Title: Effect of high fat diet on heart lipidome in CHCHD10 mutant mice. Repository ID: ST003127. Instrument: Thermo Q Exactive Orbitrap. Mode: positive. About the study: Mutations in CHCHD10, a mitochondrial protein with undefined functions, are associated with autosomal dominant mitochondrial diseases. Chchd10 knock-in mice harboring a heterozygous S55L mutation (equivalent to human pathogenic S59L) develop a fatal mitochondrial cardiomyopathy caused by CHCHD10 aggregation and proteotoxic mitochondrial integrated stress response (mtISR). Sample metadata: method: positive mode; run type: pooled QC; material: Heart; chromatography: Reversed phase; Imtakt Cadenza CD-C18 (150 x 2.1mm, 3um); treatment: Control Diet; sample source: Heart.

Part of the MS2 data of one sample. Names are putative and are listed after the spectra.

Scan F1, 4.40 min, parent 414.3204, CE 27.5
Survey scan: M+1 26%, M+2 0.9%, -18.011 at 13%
strong (>30%): 85.0283 [C4H5O2+] 414.3206 [C23H44NO5+ precursor]
medium (5-30%): 60.0811 [C3H10N+] 145.0493 [C6H9O4+] 211.2050 [C14H27O+]
weak (<5%): 69.0699 81.0697 83.0853 95.0854 [C7H11+] 97.1014 [C7H13+] 103.0387 [C4H7O3+] 109.1011 [C8H13+] 119.0851 123.1166 137.1322 144.1021 [C7H14NO2+] 193.1955 [C14H25+] 217.1953 [C16H25+ (C7H19NO5 lost)]
Scan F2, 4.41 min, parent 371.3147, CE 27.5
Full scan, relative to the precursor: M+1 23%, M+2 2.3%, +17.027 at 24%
strong (>30%): 111.0439 [C6H7O2+] 129.0544 [C6H9O3+] 147.0649 [C6H11O4+]
medium (5-30%): 57.0702 [C4H9+] 71.0855 [C5H11+] 85.0283 101.0596 [C5H9O2+]
weak (<5%): 55.0545 [C4H7+] 83.0489 86.0317 210.1931 312.2244
Scan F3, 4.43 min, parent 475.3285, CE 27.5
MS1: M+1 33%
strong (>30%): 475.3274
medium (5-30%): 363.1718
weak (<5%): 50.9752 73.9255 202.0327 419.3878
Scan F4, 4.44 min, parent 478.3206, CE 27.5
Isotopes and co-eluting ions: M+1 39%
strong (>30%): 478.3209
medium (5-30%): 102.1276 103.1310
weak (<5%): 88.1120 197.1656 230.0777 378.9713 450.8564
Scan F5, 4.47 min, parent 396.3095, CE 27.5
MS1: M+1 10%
strong (>30%): 85.0283 [C4H5O2+] 396.3116 [C23H42NO4+ precursor]
medium (5-30%): 60.0810 [C3H10N+]
weak (<5%): 50.9937 61.9966 76.0392 78.9282 95.0855 [C7H11+] 97.1011 103.8525 140.1411 270.7779

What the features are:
F1 (414.3204): Lipid: CAR 16:1;O (C23H43NO5, [M+H]+).
F2 (371.3147): Level 2: Di(2-ethylhexyl) adipate | C22H42O4 | [M+H]+ | CCCCC(CC)COC(=O)CCCCC(=O)OCC(CC)CCCC
F3 (475.3285): No annotation.
F4 (478.3206): Unassigned.
F5 (396.3095): The ion is C23H42NO4+.
